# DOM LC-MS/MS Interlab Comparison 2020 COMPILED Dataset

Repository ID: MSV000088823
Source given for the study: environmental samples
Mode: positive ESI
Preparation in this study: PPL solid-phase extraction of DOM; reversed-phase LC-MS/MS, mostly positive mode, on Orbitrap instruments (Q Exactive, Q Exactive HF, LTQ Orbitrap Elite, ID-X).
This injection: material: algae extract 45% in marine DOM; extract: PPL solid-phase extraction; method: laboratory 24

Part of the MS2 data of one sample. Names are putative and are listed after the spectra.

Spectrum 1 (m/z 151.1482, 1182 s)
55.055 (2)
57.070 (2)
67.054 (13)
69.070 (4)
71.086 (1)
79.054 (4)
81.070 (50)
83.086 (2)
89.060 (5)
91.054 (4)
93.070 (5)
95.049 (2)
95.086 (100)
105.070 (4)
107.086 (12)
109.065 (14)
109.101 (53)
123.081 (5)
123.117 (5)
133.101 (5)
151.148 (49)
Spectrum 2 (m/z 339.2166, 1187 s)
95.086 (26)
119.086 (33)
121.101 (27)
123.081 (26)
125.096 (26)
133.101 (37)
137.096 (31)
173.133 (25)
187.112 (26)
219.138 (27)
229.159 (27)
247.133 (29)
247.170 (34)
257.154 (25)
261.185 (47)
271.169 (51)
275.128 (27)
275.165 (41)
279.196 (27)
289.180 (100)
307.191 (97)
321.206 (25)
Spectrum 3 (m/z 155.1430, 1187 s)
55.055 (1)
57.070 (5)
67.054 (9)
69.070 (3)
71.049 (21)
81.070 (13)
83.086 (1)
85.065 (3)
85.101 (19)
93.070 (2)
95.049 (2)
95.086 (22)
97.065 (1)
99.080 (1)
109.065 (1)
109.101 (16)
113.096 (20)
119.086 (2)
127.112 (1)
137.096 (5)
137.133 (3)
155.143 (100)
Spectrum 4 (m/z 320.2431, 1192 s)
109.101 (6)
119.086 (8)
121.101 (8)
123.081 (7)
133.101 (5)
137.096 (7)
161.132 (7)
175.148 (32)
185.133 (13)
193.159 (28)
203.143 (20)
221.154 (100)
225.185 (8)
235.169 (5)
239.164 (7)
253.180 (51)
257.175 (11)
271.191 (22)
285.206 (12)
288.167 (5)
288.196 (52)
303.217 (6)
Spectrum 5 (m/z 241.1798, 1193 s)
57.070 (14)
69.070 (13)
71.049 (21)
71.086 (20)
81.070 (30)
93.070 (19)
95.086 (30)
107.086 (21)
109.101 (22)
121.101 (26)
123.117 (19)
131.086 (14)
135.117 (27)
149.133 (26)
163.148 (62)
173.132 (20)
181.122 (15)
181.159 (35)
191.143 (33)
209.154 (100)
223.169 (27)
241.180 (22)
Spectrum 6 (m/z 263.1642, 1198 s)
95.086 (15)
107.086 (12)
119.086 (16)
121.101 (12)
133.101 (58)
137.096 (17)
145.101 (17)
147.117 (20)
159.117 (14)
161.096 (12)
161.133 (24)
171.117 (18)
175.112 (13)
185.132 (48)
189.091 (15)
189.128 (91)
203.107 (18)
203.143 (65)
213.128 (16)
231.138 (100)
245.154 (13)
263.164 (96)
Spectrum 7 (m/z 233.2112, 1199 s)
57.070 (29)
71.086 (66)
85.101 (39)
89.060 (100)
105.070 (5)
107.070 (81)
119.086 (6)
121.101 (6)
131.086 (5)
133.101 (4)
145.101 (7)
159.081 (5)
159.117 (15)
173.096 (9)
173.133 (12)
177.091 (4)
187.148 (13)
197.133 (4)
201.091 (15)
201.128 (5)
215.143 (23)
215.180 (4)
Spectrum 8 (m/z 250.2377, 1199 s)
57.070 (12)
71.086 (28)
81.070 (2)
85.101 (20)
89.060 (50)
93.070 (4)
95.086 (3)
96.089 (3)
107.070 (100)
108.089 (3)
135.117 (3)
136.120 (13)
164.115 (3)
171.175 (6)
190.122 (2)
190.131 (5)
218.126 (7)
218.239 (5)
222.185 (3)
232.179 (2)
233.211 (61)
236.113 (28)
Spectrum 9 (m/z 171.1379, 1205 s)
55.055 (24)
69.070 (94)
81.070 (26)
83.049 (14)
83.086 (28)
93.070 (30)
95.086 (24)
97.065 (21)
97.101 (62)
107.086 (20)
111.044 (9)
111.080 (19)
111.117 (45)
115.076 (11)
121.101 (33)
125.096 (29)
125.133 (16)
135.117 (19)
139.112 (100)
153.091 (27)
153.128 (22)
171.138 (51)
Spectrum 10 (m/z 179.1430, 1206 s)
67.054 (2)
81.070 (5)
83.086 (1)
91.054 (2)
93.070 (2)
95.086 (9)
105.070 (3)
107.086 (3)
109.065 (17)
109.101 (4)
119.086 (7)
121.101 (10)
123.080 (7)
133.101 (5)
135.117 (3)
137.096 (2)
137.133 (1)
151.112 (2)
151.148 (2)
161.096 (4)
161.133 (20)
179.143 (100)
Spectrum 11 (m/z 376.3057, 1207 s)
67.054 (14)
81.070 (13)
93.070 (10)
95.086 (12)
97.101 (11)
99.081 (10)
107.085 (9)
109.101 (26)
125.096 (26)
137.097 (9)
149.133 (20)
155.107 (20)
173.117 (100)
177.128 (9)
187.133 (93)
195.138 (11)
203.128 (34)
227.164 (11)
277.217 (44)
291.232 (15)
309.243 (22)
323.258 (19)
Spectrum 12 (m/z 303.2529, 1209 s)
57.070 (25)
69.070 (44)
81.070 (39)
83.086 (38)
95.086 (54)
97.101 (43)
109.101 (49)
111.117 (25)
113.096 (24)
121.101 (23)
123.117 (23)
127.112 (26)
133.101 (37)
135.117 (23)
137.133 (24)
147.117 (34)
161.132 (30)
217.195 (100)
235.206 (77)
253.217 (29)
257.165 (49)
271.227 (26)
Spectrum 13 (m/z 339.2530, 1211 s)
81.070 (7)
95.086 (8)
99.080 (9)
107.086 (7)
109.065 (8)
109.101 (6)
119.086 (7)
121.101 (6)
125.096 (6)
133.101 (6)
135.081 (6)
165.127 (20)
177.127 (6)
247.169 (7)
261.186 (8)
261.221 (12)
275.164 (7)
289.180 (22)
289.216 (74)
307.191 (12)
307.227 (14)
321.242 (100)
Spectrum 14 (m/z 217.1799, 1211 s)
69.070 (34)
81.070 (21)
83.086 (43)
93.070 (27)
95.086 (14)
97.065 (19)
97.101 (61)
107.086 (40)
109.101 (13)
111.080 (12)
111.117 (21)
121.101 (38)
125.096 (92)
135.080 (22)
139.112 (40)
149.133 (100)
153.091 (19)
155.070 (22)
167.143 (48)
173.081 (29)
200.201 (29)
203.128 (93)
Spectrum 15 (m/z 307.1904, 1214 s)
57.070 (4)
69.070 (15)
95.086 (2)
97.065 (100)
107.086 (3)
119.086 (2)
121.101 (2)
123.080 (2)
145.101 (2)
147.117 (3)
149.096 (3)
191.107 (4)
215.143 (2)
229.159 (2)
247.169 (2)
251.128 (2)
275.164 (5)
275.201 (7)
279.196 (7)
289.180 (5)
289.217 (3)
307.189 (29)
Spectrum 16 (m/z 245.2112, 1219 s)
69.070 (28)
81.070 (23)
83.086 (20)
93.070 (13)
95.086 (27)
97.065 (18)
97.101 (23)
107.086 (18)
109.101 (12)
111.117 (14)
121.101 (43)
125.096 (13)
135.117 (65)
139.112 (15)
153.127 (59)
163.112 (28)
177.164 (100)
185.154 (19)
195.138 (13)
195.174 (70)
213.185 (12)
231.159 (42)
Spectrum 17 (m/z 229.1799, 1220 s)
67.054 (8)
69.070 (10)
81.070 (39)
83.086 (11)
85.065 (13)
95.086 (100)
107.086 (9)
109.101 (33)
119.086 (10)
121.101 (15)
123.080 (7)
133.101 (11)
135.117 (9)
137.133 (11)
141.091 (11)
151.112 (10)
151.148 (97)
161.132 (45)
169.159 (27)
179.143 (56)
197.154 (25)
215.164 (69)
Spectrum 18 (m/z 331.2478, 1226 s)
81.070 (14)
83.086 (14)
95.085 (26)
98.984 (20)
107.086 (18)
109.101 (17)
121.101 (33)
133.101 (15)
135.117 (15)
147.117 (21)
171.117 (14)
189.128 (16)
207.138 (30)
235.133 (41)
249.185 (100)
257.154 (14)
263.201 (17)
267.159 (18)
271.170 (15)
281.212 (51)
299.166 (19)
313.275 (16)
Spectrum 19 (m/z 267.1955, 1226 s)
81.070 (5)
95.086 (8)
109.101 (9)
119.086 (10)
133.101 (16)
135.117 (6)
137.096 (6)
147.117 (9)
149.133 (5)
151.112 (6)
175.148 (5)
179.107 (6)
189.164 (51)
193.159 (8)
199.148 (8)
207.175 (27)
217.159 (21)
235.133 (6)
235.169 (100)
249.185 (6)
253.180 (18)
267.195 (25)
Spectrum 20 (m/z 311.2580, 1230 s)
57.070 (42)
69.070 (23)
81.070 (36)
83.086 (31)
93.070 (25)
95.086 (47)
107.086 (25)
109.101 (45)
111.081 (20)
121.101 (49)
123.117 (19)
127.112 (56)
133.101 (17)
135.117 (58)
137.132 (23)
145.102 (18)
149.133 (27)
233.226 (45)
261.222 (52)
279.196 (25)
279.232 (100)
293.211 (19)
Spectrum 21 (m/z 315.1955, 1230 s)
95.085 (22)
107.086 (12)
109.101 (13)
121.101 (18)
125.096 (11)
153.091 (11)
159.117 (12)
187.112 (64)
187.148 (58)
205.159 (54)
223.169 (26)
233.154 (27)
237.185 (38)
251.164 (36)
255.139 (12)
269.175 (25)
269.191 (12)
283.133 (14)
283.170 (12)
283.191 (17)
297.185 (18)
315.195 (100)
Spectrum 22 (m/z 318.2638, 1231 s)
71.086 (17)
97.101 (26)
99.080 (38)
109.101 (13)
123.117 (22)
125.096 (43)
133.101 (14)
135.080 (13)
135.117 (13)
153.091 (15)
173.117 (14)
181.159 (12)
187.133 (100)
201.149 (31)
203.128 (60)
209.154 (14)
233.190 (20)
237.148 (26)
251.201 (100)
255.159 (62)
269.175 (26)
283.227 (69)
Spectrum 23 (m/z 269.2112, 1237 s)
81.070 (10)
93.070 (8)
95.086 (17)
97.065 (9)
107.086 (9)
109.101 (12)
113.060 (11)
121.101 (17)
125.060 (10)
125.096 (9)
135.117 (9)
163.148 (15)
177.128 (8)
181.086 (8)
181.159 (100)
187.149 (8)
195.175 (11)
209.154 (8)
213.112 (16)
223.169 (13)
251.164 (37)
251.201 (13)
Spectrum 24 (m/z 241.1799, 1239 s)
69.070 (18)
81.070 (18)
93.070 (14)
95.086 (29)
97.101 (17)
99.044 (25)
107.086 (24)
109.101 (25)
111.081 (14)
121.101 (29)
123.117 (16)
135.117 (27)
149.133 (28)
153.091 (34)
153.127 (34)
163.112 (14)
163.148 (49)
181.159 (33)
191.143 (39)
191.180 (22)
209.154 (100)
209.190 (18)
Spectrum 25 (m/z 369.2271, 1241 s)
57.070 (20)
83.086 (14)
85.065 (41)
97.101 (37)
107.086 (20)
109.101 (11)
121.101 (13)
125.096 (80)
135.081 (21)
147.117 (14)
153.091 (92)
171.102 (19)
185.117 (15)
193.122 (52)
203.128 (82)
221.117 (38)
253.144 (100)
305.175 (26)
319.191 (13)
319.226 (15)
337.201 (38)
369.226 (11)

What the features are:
1 (151.1482): Ion formula C11H19+; adduct and structure open.
Peaks:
151.148 precursor
123.117 C9H15+ (loss of C2H4)
109.101 C8H13+ (loss of C3H6)
107.086 C8H11+ (loss of C3H8)
95.086 C7H11+ (loss of C4H8)
93.070 C7H9+ (loss of C4H10)
81.070 C6H9+ (loss of C5H10)
79.054 C6H7+ (loss of C5H12)
67.054 C5H7+ (loss of C6H12)
2 (339.2166): Ion formula C19H31O5+; adduct and structure open.
Peaks:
321.206 C19H29O4+ (loss of H2O)
307.191 C18H27O4+ (loss of CH4O)
289.180 C18H25O3+ (loss of CH6O2)
279.196 C17H27O3+ (loss of C2H4O2)
275.165 C17H23O3+ (loss of C2H8O2)
271.169 C18H23O2+ (loss of CH8O3)
261.185 C17H25O2+ (loss of C2H6O3)
257.154 C17H21O2+ (loss of C2H10O3)
247.170 C16H23O2+ (loss of C3H8O3)
229.159 C16H21O+ (loss of C3H10O4)
219.138 C14H19O2+ (loss of C5H12O3)
173.133 C13H17+ (loss of C6H14O5)
137.096 C9H13O+
133.101 C10H13+
125.096 C8H13O+
123.081 C8H11O+
121.101 C9H13+
119.086 C9H11+
95.086 C7H11+
3 (155.1430): Ion formula C10H19O+; adduct and structure open.
Peaks:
155.143 precursor
137.133 C10H17+ (loss of H2O)
127.112 C8H15O+ (loss of C2H4)
113.096 C7H13O+ (loss of C3H6)
109.101 C8H13+ (loss of C2H6O)
99.080 C6H11O+ (loss of C4H8)
97.065 C6H9O+ (loss of C4H10)
95.086 C7H11+ (loss of C3H8O)
93.070 C7H9+ (loss of C3H10O)
85.101 C6H13+ (loss of C4H6O)
85.065 C5H9O+ (loss of C5H10)
83.086 C6H11+ (loss of C4H8O)
81.070 C6H9+ (loss of C4H10O)
71.049 C4H7O+ (loss of C6H12)
69.070 C5H9+ (loss of C5H10O)
67.054 C5H7+ (loss of C5H12O)
57.070 C4H9+ (loss of C6H10O)
55.055 C4H7+ (loss of C6H12O)
4 (320.2431): Likely formula C16H30O5 ([M+NH4]+, ion C16H34NO5+).
Peaks:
303.217 C16H31O5+ (loss of NH3)
285.206 C16H29O4+ (loss of H2O + NH3)
271.191 C15H27O4+ (loss of CH7NO)
257.175 C14H25O4+ (loss of C2H9NO)
253.180 C15H25O3+ (loss of CH9NO2)
239.164 C14H23O3+ (loss of C2H11NO2)
235.169 C15H23O2+ (loss of CH11NO3)
225.185 C14H25O2+ (loss of C2H9NO3)
221.154 C14H21O2+ (loss of C2H13NO3)
203.143 C14H19O+ (loss of C2H15NO4)
193.159 C13H21O+ (loss of C3H13NO4)
175.148 C13H19+ (loss of C3H15NO5)
161.132 C12H17+ (loss of C4H17NO5)
137.096 C9H13O+ (loss of C7H21NO4)
133.101 C10H13+ (loss of C6H21NO5)
123.081 C8H11O+ (loss of C8H23NO4)
121.101 C9H13+ (loss of C7H21NO5)
119.086 C9H11+
109.101 C8H13+
5 (241.1798): Level 3: related to the [M+H]+ ion of Methyl jasmonate, CCC=CCC1C(=O)CCC1CC(=O)OC, with +CH4 (+16.0313 Da). Ion C14H25O3+, neutral C14H24O3. The formula is firmer than the structure.
Peaks:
241.180 precursor
223.169 C14H23O2+ (loss of H2O)
209.154 C13H21O2+ (loss of CH4O)
191.143 C13H19O+ (loss of CH6O2)
181.159 C12H21O+ (loss of C2H4O2)
181.122 C11H17O2+ (loss of C3H8O)
163.148 C12H19+ (loss of C2H6O3)
149.133 C11H17+ (loss of C3H8O3)
135.117 C10H15+ (loss of C4H10O3)
131.086 C10H11+ (loss of C4H14O3)
123.117 C9H15+ (loss of C5H10O3)
121.101 C9H13+ (loss of C5H12O3)
109.101 C8H13+ (loss of C6H12O3)
107.086 C8H11+ (loss of C6H14O3)
95.086 C7H11+ (loss of C7H14O3)
93.070 C7H9+ (loss of C7H16O3)
81.070 C6H9+ (loss of C8H16O3)
71.086 C5H11+ (loss of C9H14O3)
69.070 C5H9+ (loss of C9H16O3)
57.070 C4H9+ (loss of C10H16O3)
6 (263.1642): Ion formula C16H23O3+; adduct and structure open.
Peaks:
263.164 precursor
245.154 C16H21O2+ (loss of H2O)
231.138 C15H19O2+ (loss of CH4O)
213.128 C15H17O+ (loss of CH6O2)
203.143 C14H19O+ (loss of C2H4O2)
203.107 C13H15O2+ (loss of C3H8O)
189.128 C13H17O+ (loss of C3H6O2)
189.091 C12H13O2+ (loss of C4H10O)
185.132 C14H17+ (loss of C2H6O3)
175.112 C12H15O+ (loss of C4H8O2)
171.117 C13H15+ (loss of C3H8O3)
161.133 C12H17+ (loss of C4H6O3)
161.096 C11H13O+ (loss of C5H10O2)
159.117 C12H15+ (loss of C4H8O3)
147.117 C11H15+ (loss of C5H8O3)
145.101 C11H13+ (loss of C5H10O3)
137.096 C9H13O+ (loss of C7H10O2)
133.101 C10H13+ (loss of C6H10O3)
121.101 C9H13+ (loss of C7H10O3)
119.086 C9H11+ (loss of C7H12O3)
107.086 C8H11+ (loss of C8H12O3)
95.086 C7H11+ (loss of C9H12O3)
7 (233.2112): Likely formula C13H28O3 ([M+H]+, ion C13H29O3+). Class: Organooxygen compounds.
Structure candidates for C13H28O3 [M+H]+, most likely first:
2-(2-nonoxyethoxy)ethanol, CCCCCCCCCOCCOCCO 0.33
2-[2-(7-methyloctoxy)ethoxy]ethanol, CC(C)CCCCCCOCCOCCO 0.03
other 0.64
Peaks:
121.101 C9H13+ (loss of C4H16O3)
107.070 C4H11O3+ (loss of C9H18)
85.101 C6H13+ (loss of C7H16O3)
71.086 C5H11+ (loss of C8H18O3)
57.070 C4H9+ (loss of C9H20O3)
8 (250.2377): Likely formula C13H28O3 ([M+NH4]+, ion C13H32NO3+). Class: Organooxygen compounds.
Structure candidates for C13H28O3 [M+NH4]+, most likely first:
2-(2-nonoxyethoxy)ethanol, CCCCCCCCCOCCOCCO 0.41
2-[2-(7-methyloctoxy)ethoxy]ethanol, CC(C)CCCCCCOCCOCCO 0.09
2-[2-(6-methyloctoxy)ethoxy]ethanol, CCC(C)CCCCCOCCOCCO 0.04
other 0.46
Peaks:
233.211 C13H29O3+ (loss of NH3)
171.175 C11H23O+ (loss of C2H9NO2)
107.070 C4H11O3+ (loss of C9H21N)
85.101 C6H13+ (loss of C7H19NO3)
71.086 C5H11+ (loss of C8H21NO3)
57.070 C4H9+ (loss of C9H23NO3)
9 (171.1379): Ion formula C10H19O2+; adduct and structure open.
Peaks:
171.138 precursor
153.128 C10H17O+ (loss of H2O)
139.112 C9H15O+ (loss of CH4O)
135.117 C10H15+ (loss of 2 H2O)
125.133 C9H17+ (loss of CH2O2)
125.096 C8H13O+ (loss of C2H6O)
121.101 C9H13+ (loss of CH6O2)
115.076 C6H11O2+ (loss of C4H8)
111.117 C8H15+ (loss of C2H4O2)
111.080 C7H11O+ (loss of C3H8O)
107.086 C8H11+ (loss of C2H8O2)
97.101 C7H13+ (loss of C3H6O2)
97.065 C6H9O+ (loss of C4H10O)
95.086 C7H11+ (loss of C3H8O2)
93.070 C7H9+ (loss of C3H10O2)
83.086 C6H11+ (loss of C4H8O2)
83.049 C5H7O+ (loss of C5H12O)
81.070 C6H9+ (loss of C4H10O2)
69.070 C5H9+ (loss of C5H10O2)
55.055 C4H7+ (loss of C6H12O2)
10 (179.1430): Ion formula C12H19O+; adduct and structure open.
Peaks:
179.143 precursor
161.133 C12H17+ (loss of H2O)
151.148 C11H19+ (loss of CO)
151.112 C10H15O+ (loss of C2H4)
137.133 C10H17+ (loss of C2H2O)
137.096 C9H13O+ (loss of C3H6)
135.117 C10H15+ (loss of C2H4O)
133.101 C10H13+ (loss of C2H6O)
123.080 C8H11O+ (loss of C4H8)
121.101 C9H13+ (loss of C3H6O)
119.086 C9H11+ (loss of C3H8O)
109.101 C8H13+ (loss of C4H6O)
109.065 C7H9O+ (loss of C5H10)
107.086 C8H11+ (loss of C4H8O)
105.070 C8H9+ (loss of C4H10O)
95.086 C7H11+ (loss of C5H8O)
93.070 C7H9+ (loss of C5H10O)
91.054 C7H7+ (loss of C5H12O)
83.086 C6H11+ (loss of C6H8O)
81.070 C6H9+ (loss of C6H10O)
67.054 C5H7+ (loss of C7H12O)
11 (376.3057): Likely formula C20H38O5 ([M+NH4]+, ion C20H42NO5+). Class: Fatty Acyls.
Peaks:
323.258 C20H35O3+ (loss of 2 H2O + NH3)
309.243 C19H33O3+ (loss of CH9NO2)
291.232 C19H31O2+ (loss of CH11NO3)
277.217 C18H29O2+ (loss of C2H13NO3)
203.128 C10H19O4+ (loss of C10H23NO)
195.138 C12H19O2+ (loss of C8H23NO3)
187.133 C10H19O3+ (loss of C10H23NO2)
177.128 C12H17O+ (loss of C8H25NO4)
173.117 C9H17O3+
155.107 C9H15O2+
149.133 C11H17+
137.097 C9H13O+
125.096 C8H13O+
109.101 C8H13+
107.085 C8H11+
99.081 C6H11O+
97.101 C7H13+
95.086 C7H11+
93.070 C7H9+
81.070 C6H9+
67.054 C5H7+
12 (303.2529): Likely formula C17H34O4 ([M+H]+, ion C17H35O4+). Class: Fatty Acyls.
Peaks:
271.227 C16H31O3+ (loss of CH4O)
253.217 C16H29O2+ (loss of CH6O2)
235.206 C16H27O+ (loss of CH8O3)
217.195 C16H25+ (loss of CH10O4)
161.132 C12H17+ (loss of C5H18O4)
147.117 C11H15+ (loss of C6H20O4)
137.133 C10H17+ (loss of C7H18O4)
135.117 C10H15+ (loss of C7H20O4)
133.101 C10H13+ (loss of C7H22O4)
127.112 C8H15O+ (loss of C9H20O3)
123.117 C9H15+ (loss of C8H20O4)
121.101 C9H13+ (loss of C8H22O4)
113.096 C7H13O+ (loss of C10H22O3)
111.117 C8H15+ (loss of C9H20O4)
109.101 C8H13+ (loss of C9H22O4)
97.101 C7H13+
95.086 C7H11+
83.086 C6H11+
81.070 C6H9+
69.070 C5H9+
57.070 C4H9+
13 (339.2530): Likely formula C20H34O4 ([M+H]+, ion C20H35O4+).
Peaks:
321.242 C20H33O3+ (loss of H2O)
307.227 C19H31O3+ (loss of CH4O)
289.216 C19H29O2+ (loss of CH6O2)
261.221 C18H29O+ (loss of C2H6O3)
261.186 C17H25O2+ (loss of C3H10O2)
177.127 C12H17O+ (loss of C8H18O3)
165.127 C11H17O+ (loss of C9H18O3)
135.081 C9H11O+
133.101 C10H13+
125.096 C8H13O+
121.101 C9H13+
119.086 C9H11+
109.101 C8H13+
109.065 C7H9O+
107.086 C8H11+
99.080 C6H11O+
95.086 C7H11+
81.070 C6H9+
14 (217.1799): Likely formula C12H24O3 ([M+H]+, ion C12H25O3+).
Peaks:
167.143 C11H19O+ (loss of CH6O2)
149.133 C11H17+ (loss of CH8O3)
139.112 C9H15O+ (loss of C3H10O2)
121.101 C9H13+ (loss of C3H12O3)
111.117 C8H15+ (loss of C4H10O3)
111.080 C7H11O+ (loss of C5H14O2)
109.101 C8H13+ (loss of C4H12O3)
107.086 C8H11+ (loss of C4H14O3)
97.101 C7H13+ (loss of C5H12O3)
97.065 C6H9O+ (loss of C6H16O2)
95.086 C7H11+ (loss of C5H14O3)
93.070 C7H9+ (loss of C5H16O3)
83.086 C6H11+ (loss of C6H14O3)
81.070 C6H9+ (loss of C6H16O3)
69.070 C5H9+ (loss of C7H16O3)
15 (307.1904): Ion formula C18H27O4+; adduct and structure open.
Peaks:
307.189 precursor
289.180 C18H25O3+ (loss of H2O)
279.196 C17H27O3+ (loss of CO)
275.164 C17H23O3+ (loss of CH4O)
191.107 C12H15O2+ (loss of C6H12O2)
97.065 C6H9O+
69.070 C5H9+
16 (245.2112): Likely formula C14H28O3 ([M+H]+, ion C14H29O3+).
Peaks:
213.185 C13H25O2+ (loss of CH4O)
195.174 C13H23O+ (loss of CH6O2)
185.154 C11H21O2+ (loss of C3H8O)
177.164 C13H21+ (loss of CH8O3)
125.096 C8H13O+ (loss of C6H16O2)
121.101 C9H13+ (loss of C5H16O3)
111.117 C8H15+ (loss of C6H14O3)
109.101 C8H13+ (loss of C6H16O3)
107.086 C8H11+ (loss of C6H18O3)
97.101 C7H13+ (loss of C7H16O3)
97.065 C6H9O+ (loss of C8H20O2)
95.086 C7H11+ (loss of C7H18O3)
93.070 C7H9+ (loss of C7H20O3)
83.086 C6H11+ (loss of C8H18O3)
81.070 C6H9+ (loss of C8H20O3)
69.070 C5H9+ (loss of C9H20O3)
17 (229.1799): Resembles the [M+H]+ spectrum of FA 12:1;O (m/z 215.1642); the precursor differs by +CH2. So [M+H]+ of C13H24O3. Treat the relationship as a lead only.
Peaks:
197.154 C12H21O2+ (loss of CH4O)
179.143 C12H19O+ (loss of CH6O2)
169.159 C11H21O+ (loss of C2H4O2)
161.132 C12H17+ (loss of CH8O3)
151.148 C11H19+ (loss of C2H6O3)
151.112 C10H15O+ (loss of C3H10O2)
141.091 C8H13O2+ (loss of C5H12O)
137.133 C10H17+ (loss of C3H8O3)
135.117 C10H15+ (loss of C3H10O3)
133.101 C10H13+ (loss of C3H12O3)
123.080 C8H11O+ (loss of C5H14O2)
121.101 C9H13+ (loss of C4H12O3)
119.086 C9H11+ (loss of C4H14O3)
109.101 C8H13+ (loss of C5H12O3)
107.086 C8H11+ (loss of C5H14O3)
95.086 C7H11+ (loss of C6H14O3)
85.065 C5H9O+ (loss of C8H16O2)
83.086 C6H11+ (loss of C7H14O3)
81.070 C6H9+ (loss of C7H16O3)
69.070 C5H9+ (loss of C8H16O3)
67.054 C5H7+ (loss of C8H18O3)
18 (331.2478): Likely formula C18H34O5 ([M+H]+, ion C18H35O5+).
Peaks:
281.212 C17H29O3+ (loss of CH6O2)
263.201 C17H27O2+ (loss of CH8O3)
249.185 C16H25O2+ (loss of C2H10O3)
171.117 C13H15+ (loss of C5H20O5)
147.117 C11H15+ (loss of C7H20O5)
135.117 C10H15+ (loss of C8H20O5)
133.101 C10H13+ (loss of C8H22O5)
121.101 C9H13+
109.101 C8H13+
107.086 C8H11+
95.085 C7H11+
83.086 C6H11+
81.070 C6H9+
19 (267.1955): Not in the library, but it fragments like Methyl jasmonate (CCC=CCC1C(=O)CCC1CC(=O)OC) offset by +42.0470 = +C3H6. So [M+H]+ of C16H26O3. Treat the relationship as a lead only.
Peaks:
267.195 precursor
249.185 C16H25O2+ (loss of H2O)
235.169 C15H23O2+ (loss of CH4O)
217.159 C15H21O+ (loss of CH6O2)
207.175 C14H23O+ (loss of C2H4O2)
193.159 C13H21O+ (loss of C3H6O2)
189.164 C14H21+ (loss of C2H6O3)
179.107 C11H15O2+ (loss of C5H12O)
175.148 C13H19+ (loss of C3H8O3)
151.112 C10H15O+ (loss of C6H12O2)
149.133 C11H17+ (loss of C5H10O3)
147.117 C11H15+ (loss of C5H12O3)
137.096 C9H13O+ (loss of C7H14O2)
135.117 C10H15+ (loss of C6H12O3)
133.101 C10H13+ (loss of C6H14O3)
119.086 C9H11+ (loss of C7H16O3)
109.101 C8H13+ (loss of C8H14O3)
95.086 C7H11+ (loss of C9H16O3)
81.070 C6H9+ (loss of C10H18O3)
20 (311.2580): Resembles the [M+H-H2O]+ spectrum of 8-hydroxy-8-(3-octyloxiran-2-yl)octanoic acid (CCCCCCCCC1OC1C(O)CCCCCCC(=O)O, m/z 297.2424); the precursor differs by +CH2. Ion formula C19H35O3+. The formula is firmer than the structure.
Peaks:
279.232 C18H31O2+ (loss of CH4O)
261.222 C18H29O+ (loss of CH6O2)
233.226 C17H29+ (loss of C2H6O3)
149.133 C11H17+ (loss of C8H18O3)
145.102 C11H13+ (loss of C8H22O3)
137.132 C10H17+ (loss of C9H18O3)
135.117 C10H15+ (loss of C9H20O3)
133.101 C10H13+ (loss of C9H22O3)
123.117 C9H15+ (loss of C10H20O3)
121.101 C9H13+ (loss of C10H22O3)
111.081 C7H11O+
109.101 C8H13+
107.086 C8H11+
95.086 C7H11+
93.070 C7H9+
83.086 C6H11+
81.070 C6H9+
69.070 C5H9+
57.070 C4H9+
21 (315.1955): Ion formula C20H27O3+; adduct and structure open.
Peaks:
315.195 precursor
297.185 C20H25O2+ (loss of H2O)
283.170 C19H23O2+ (loss of CH4O)
269.191 C19H25O+ (loss of CH2O2)
255.139 C17H19O2+ (loss of C3H8O)
251.164 C15H23O3+ (loss of C5H4)
233.154 C15H21O2+ (loss of C5H6O)
223.169 C14H23O2+ (loss of C6H4O)
205.159 C14H21O+ (loss of C6H6O2)
187.148 C14H19+ (loss of C6H8O3)
187.112 C13H15O+ (loss of C7H12O2)
159.117 C12H15+ (loss of C8H12O3)
153.091 C9H13O2+ (loss of C11H14O)
125.096 C8H13O+ (loss of C12H14O2)
121.101 C9H13+ (loss of C11H14O3)
109.101 C8H13+
107.086 C8H11+
95.085 C7H11+
22 (318.2638): Likely formula C17H32O4 ([M+NH4]+, ion C17H36NO4+).
Peaks:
283.227 C17H31O3+ (loss of H2O + NH3)
251.201 C16H27O2+ (loss of CH9NO2)
233.190 C16H25O+ (loss of CH11NO3)
203.128 C10H19O4+ (loss of C7H17N)
201.149 C11H21O3+ (loss of C6H15NO)
187.133 C10H19O3+ (loss of C7H17NO)
173.117 C9H17O3+ (loss of C8H19NO)
153.091 C9H13O2+ (loss of C8H23NO2)
135.117 C10H15+ (loss of C7H21NO4)
135.080 C9H11O+ (loss of C8H25NO3)
133.101 C10H13+ (loss of C7H23NO4)
125.096 C8H13O+ (loss of C9H23NO3)
123.117 C9H15+ (loss of C8H21NO4)
109.101 C8H13+
99.080 C6H11O+
97.101 C7H13+
71.086 C5H11+
23 (269.2112): Ion formula C16H29O3+; adduct and structure open.
Peaks:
251.201 C16H27O2+ (loss of H2O)
223.169 C14H23O2+ (loss of C2H6O)
209.154 C13H21O2+ (loss of C3H8O)
195.175 C13H23O+ (loss of C3H6O2)
187.149 C14H19+ (loss of C2H10O3)
181.159 C12H21O+ (loss of C4H8O2)
163.148 C12H19+ (loss of C4H10O3)
135.117 C10H15+ (loss of C6H14O3)
125.096 C8H13O+ (loss of C8H16O2)
125.060 C7H9O2+ (loss of C9H20O)
121.101 C9H13+ (loss of C7H16O3)
113.060 C6H9O2+ (loss of C10H20O)
109.101 C8H13+ (loss of C8H16O3)
107.086 C8H11+ (loss of C8H18O3)
97.065 C6H9O+ (loss of C10H20O2)
95.086 C7H11+ (loss of C9H18O3)
93.070 C7H9+ (loss of C9H20O3)
81.070 C6H9+ (loss of C10H20O3)
24 (241.1799): Ion formula C14H25O3+; adduct and structure open.
Peaks:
209.154 C13H21O2+ (loss of CH4O)
191.143 C13H19O+ (loss of CH6O2)
181.159 C12H21O+ (loss of C2H4O2)
163.148 C12H19+ (loss of C2H6O3)
163.112 C11H15O+ (loss of C3H10O2)
153.127 C10H17O+ (loss of C4H8O2)
153.091 C9H13O2+ (loss of C5H12O)
149.133 C11H17+ (loss of C3H8O3)
135.117 C10H15+ (loss of C4H10O3)
123.117 C9H15+ (loss of C5H10O3)
121.101 C9H13+ (loss of C5H12O3)
111.081 C7H11O+ (loss of C7H14O2)
109.101 C8H13+ (loss of C6H12O3)
107.086 C8H11+ (loss of C6H14O3)
99.044 C5H7O2+ (loss of C9H18O)
97.101 C7H13+ (loss of C7H12O3)
95.086 C7H11+ (loss of C7H14O3)
93.070 C7H9+ (loss of C7H16O3)
81.070 C6H9+ (loss of C8H16O3)
69.070 C5H9+ (loss of C9H16O3)
25 (369.2271): Ion formula C20H33O6+; adduct and structure open.
Peaks:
369.226 precursor
337.201 C19H29O5+ (loss of CH4O)
319.191 C19H27O4+ (loss of CH6O2)
305.175 C18H25O4+ (loss of C2H8O2)
253.144 C14H21O4+ (loss of C6H12O2)
221.117 C13H17O3+ (loss of C7H16O3)
203.128 C10H19O4+ (loss of C10H14O2)
193.122 C12H17O2+ (loss of C8H16O4)
185.117 C10H17O3+ (loss of C10H16O3)
171.102 C9H15O3+ (loss of C11H18O3)
153.091 C9H13O2+
147.117 C11H15+
135.081 C9H11O+
125.096 C8H13O+
121.101 C9H13+
109.101 C8H13+
107.086 C8H11+
97.101 C7H13+
85.065 C5H9O+
83.086 C6H11+
57.070 C4H9+
